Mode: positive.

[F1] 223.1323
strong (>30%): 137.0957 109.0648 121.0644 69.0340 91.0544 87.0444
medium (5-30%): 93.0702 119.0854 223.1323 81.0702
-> Peaks explained: 137.0957 C9H13O+, 121.0644 C8H9O+, 109.0648 C7H9O+, 69.0340 C4H5O+. C13H19O3+; most likely C13H18O3 as [M+H]+. No structure assigned. CE 27.5.

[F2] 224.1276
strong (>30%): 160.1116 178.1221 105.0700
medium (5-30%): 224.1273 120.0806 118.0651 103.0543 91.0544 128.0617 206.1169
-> Fragment formulas: 178.1221 C11H16NO+, 160.1116 C11H14N+, 120.0806 C8H10N+, 105.0700 C8H9+. Composition C12H18NO3+; not identified further. CE 27.5.

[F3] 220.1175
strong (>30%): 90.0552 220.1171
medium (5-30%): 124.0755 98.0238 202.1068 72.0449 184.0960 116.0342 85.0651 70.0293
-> [M+H]+ of pantothenic acid (C9H17NO5); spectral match. CC(C)(CO)C(O)C(=O)NCCC(=O)O. CE 27.5.

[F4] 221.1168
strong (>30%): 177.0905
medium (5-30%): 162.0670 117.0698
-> Composition C13H17O3+; not identified further. CE 27.5.
Possible structures (probability): 0.17 COc1cc(CCC=O)cc2c1OC(C)C2 as [M+H]+; 0.06 2-methoxy-6-(oxiran-2-ylmethyl)-4-prop-2-enylphenol, C=CCc1cc(CC2CO2)c(O)c(OC)c1 as [M+H]+; 0.05 3-(2-hydroxy-3-methoxy-5-prop-2-enylphenyl)propane-1,2-diol, C=CCc1cc(CC(O)CO)c(O)c(OC)c1 as [M+H-H2O]+; 0.72 other

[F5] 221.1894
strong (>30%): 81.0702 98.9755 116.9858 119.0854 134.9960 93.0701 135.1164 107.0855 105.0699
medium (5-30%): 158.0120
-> Assigned ions: 119.0854 C9H11+, 93.0701 C7H9+, 81.0702 C6H9+. C15H25O+; most likely C15H24O as [M+H]+. No structure assigned. CE 27.5.

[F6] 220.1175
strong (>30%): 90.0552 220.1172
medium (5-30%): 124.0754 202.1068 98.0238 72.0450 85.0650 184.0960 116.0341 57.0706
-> Level 2: pantothenic acid | C9H17NO5 | [M+H]+ | CC(C)(CO)C(O)C(=O)NCCC(=O)O. CE 27.5.

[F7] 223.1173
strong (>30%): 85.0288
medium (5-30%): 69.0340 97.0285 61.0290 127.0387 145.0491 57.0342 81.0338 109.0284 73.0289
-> C9H19O6+; most likely C9H18O6 as [M+H]+. No structure assigned. Likely class: Organooxygen compounds. CE 27.5.
Possible structures for C9H18O6 [M+H]+ (probability): 0.13 2-(hydroxymethyl)-6-propan-2-yloxyoxane-3,4,5-triol, CC(C)OC1OC(CO)C(O)C(O)C1O; 0.06 2-(hydroxymethyl)-6-propoxyoxane-3,4,5-triol, CCCOC1OC(CO)C(O)C(O)C1O; 0.81 other

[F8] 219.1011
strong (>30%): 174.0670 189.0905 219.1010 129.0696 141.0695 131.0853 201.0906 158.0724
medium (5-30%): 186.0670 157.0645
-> Fragment formulas: 201.0906 C13H13O2+, 189.0905 C12H13O2+, 157.0645 C11H9O+, 141.0695 C11H9+, 131.0853 C10H11+, 129.0696 C10H9+. Composition C13H15O3+; not identified further. CE 27.5.

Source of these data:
Study organism: Nerium oleander
Acquired on: Q Exactive
Title: Reference metabolome of Nerium oleander, several tissues, redundant spectra removed
